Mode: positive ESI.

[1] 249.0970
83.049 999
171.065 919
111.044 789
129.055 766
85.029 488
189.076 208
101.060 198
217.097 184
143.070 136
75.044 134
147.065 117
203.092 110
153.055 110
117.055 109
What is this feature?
C10H17O7+; most likely C10H16O7 as [M+H]+. No structure assigned. Confidence 0.98. Retention time: 3.1 min.
Assigned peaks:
- 75.044 = C3H7O2+
- 83.049 = C5H7O+
- 85.029 = C4H5O2+
- 101.060 = C5H9O2+
- 111.044 = C6H7O2+
- 117.055 = C5H9O3+
- 129.055 = C6H9O3+
- 143.070 = C7H11O3+
- 147.065 = C6H11O4+
- 153.055 = C8H9O3+
- 171.065 = C8H11O4+
- 189.076 = C8H13O5+
- 203.092 = C9H15O5+

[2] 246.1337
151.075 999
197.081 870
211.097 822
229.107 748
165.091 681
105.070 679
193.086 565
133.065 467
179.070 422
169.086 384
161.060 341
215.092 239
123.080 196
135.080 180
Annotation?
The ion is C11H20NO5+. Confidence 1.00. Retention time: 3.4 min.
Assigned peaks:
- 105.070 = C8H9+
- 123.080 = C8H11O+
- 133.065 = C9H9O+
- 135.080 = C9H11O+
- 151.075 = C9H11O2+
- 161.060 = C10H9O2+
- 165.091 = C10H13O2+
- 169.086 = C9H13O3+
- 179.070 = C10H11O3+
- 193.086 = C11H13O3+
- 197.081 = C10H13O4+
- 211.097 = C11H15O4+
- 215.092 = C10H15O5+
- 229.107 = C11H17O5+

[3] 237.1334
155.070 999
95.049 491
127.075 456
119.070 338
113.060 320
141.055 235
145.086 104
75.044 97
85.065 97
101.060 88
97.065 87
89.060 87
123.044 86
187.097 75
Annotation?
C10H21O6+; most likely C10H20O6 as [M+H]+. No structure assigned. Confidence 0.99. Retention time: 3.5 min.
Assigned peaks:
- 75.044 = C3H7O2+
- 85.065 = C5H9O+
- 89.060 = C4H9O2+
- 95.049 = C6H7O+
- 97.065 = C6H9O+
- 101.060 = C5H9O2+
- 113.060 = C6H9O2+
- 119.070 = C5H11O3+
- 123.044 = C7H7O2+
- 127.075 = C7H11O2+
- 141.055 = C7H9O3+
- 145.086 = C7H13O3+
- 155.070 = C8H11O3+
- 187.097 = C9H15O4+

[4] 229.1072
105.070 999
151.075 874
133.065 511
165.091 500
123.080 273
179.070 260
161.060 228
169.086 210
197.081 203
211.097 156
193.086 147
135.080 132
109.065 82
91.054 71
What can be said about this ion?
The ion is C11H17O5+. Confidence 1.00. Retention time: 3.6 min.
Assigned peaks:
- 91.054 = C7H7+
- 105.070 = C8H9+
- 109.065 = C7H9O+
- 123.080 = C8H11O+
- 133.065 = C9H9O+
- 135.080 = C9H11O+
- 151.075 = C9H11O2+
- 161.060 = C10H9O2+
- 165.091 = C10H13O2+
- 169.086 = C9H13O3+
- 179.070 = C10H11O3+
- 193.086 = C11H13O3+
- 197.081 = C10H13O4+
- 211.097 = C11H15O4+

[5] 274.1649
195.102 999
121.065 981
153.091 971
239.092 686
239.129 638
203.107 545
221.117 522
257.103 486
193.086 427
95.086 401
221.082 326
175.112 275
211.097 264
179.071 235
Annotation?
C13H24NO5+; most likely C13H20O5 as [M+NH4]+. No structure assigned. Confidence 0.99. Retention time: 3.7 min.
Assigned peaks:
- 95.086 = C7H11+
- 121.065 = C8H9O+
- 153.091 = C9H13O2+
- 175.112 = C12H15O+
- 179.071 = C10H11O3+
- 193.086 = C11H13O3+
- 195.102 = C11H15O3+
- 203.107 = C13H15O2+
- 211.097 = C11H15O4+
- 221.117 = C13H17O3+
- 239.129 = C13H19O4+

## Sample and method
Source given for the study: Ocean Environmental Samples
Instrument: Q Exactive
Study design: Environmental ocean samples from a plumes and blooms study were profiled by untargeted LC-MS on a Q Exactive. Domoic acid and related standards are included as reference compounds.
Run details: method: Q Exactive LC-MS
Project: 220420 PlumesBlooms EnvMetabOrbi
